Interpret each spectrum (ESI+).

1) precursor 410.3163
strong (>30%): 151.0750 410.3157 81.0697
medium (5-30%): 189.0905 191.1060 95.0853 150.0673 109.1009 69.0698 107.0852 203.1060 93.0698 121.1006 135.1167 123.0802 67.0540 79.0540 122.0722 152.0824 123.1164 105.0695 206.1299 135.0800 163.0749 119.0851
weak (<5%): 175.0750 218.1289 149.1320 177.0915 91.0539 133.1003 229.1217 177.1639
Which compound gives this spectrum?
Formula only (level 4): ion C28H42O2+; adduct uncertain. Eluted at 212 s.

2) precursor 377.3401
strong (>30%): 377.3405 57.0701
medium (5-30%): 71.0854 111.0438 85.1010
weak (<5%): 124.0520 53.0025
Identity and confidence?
The ion is C25H45O2+. Likely class: Phenols. Eluted at 214 s.

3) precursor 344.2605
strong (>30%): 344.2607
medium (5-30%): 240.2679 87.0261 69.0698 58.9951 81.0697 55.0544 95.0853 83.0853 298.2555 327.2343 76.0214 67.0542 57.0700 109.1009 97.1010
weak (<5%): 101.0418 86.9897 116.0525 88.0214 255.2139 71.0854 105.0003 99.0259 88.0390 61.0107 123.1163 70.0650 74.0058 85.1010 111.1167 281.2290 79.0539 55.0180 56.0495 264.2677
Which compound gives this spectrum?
Ion C19H38NO2S+, likely [M+H]+ of C19H37NO2S; structure open. Likely class: Carboxylic acids and derivatives. Eluted at 214 s.
Possible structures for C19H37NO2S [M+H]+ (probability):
  21% CCCCCCCCCCCCCCCC1NC(C(=O)O)CS1 (in silico)
  79% none of these

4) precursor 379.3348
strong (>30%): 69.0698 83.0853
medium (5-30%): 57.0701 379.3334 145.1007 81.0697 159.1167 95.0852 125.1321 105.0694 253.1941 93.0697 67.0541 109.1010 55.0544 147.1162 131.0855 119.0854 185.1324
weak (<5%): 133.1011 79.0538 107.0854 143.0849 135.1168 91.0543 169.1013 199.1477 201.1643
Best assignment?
The ion is C28H43+. Likely class: Steroids and steroid derivatives. Eluted at 224 s.
Possible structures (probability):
  26% Ergosterol, CC(C)C(C)C=CC(C)C1CCC2C3=CC=C4CC(O)CCC4(C)C3CCC21C as [M+H-H2O]+
  8% CC(C)C(C)C=CC(C)C1CCC2C3C(O)C=C4CC(O)CCC4(C)C3CCC12C as [M+H-2H2O]+
  4% CC1=C(C=CC2=CCCC3(C)C2CCC3C(C)C=CC(C)C(C)C)CC(O)CC1 as [M+H-H2O]+
  3% ergosta-7,22-diene-3beta,6beta-diol, CC(C)C(C)C=CC(C)C1CCC2C3=CC(O)C4CC(O)CCC4(C)C3CCC21C as [M+H-2H2O]+
  59% none of these

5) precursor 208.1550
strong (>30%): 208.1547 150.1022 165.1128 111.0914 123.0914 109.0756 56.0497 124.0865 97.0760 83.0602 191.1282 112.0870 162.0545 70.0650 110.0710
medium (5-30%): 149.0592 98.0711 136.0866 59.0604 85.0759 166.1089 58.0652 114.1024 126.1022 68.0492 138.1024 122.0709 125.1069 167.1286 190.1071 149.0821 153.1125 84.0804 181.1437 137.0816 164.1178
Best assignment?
Best ion formula, uncertain: C10H18N5+. Eluted at 230 s.

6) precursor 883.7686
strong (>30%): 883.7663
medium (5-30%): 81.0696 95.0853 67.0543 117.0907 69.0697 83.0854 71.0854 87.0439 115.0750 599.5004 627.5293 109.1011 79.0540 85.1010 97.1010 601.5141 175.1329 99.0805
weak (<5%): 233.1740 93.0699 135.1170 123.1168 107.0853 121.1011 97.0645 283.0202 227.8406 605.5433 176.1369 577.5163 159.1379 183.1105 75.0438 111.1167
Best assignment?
Ion C55H104NaO6+, likely [M+Na]+ of C55H104O6; structure open. Likely class: Glycerolipids. Eluted at 232 s.

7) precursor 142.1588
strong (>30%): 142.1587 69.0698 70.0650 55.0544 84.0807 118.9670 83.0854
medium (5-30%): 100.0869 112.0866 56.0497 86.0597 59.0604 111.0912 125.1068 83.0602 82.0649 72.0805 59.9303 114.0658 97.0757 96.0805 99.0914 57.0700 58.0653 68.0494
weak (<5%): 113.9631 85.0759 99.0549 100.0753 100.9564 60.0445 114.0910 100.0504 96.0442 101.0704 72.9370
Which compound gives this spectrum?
The ion is C9H20N+. Eluted at 235 s.

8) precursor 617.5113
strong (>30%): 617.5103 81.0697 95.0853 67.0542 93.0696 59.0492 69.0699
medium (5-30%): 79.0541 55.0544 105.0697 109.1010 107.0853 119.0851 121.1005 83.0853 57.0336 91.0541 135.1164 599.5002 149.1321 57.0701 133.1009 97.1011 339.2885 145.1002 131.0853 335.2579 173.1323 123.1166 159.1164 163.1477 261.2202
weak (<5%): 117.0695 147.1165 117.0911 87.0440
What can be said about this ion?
Level 3: related to DG 36:6, with +H4 (+4.0313 Da). Likely C39H68O5, observed as [M+H]+. Most simply four more hydrogens, position undetermined. The formula is firmer than the structure. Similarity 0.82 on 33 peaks. Eluted at 254 s.

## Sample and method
Source: Mus musculus
MS platform: Q Exactive
Preparation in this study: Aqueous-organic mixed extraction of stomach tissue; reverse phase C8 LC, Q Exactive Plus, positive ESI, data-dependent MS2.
Material: stomach tissue
Method: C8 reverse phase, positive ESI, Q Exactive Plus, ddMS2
Project: Mice GIMap Stomach Positive
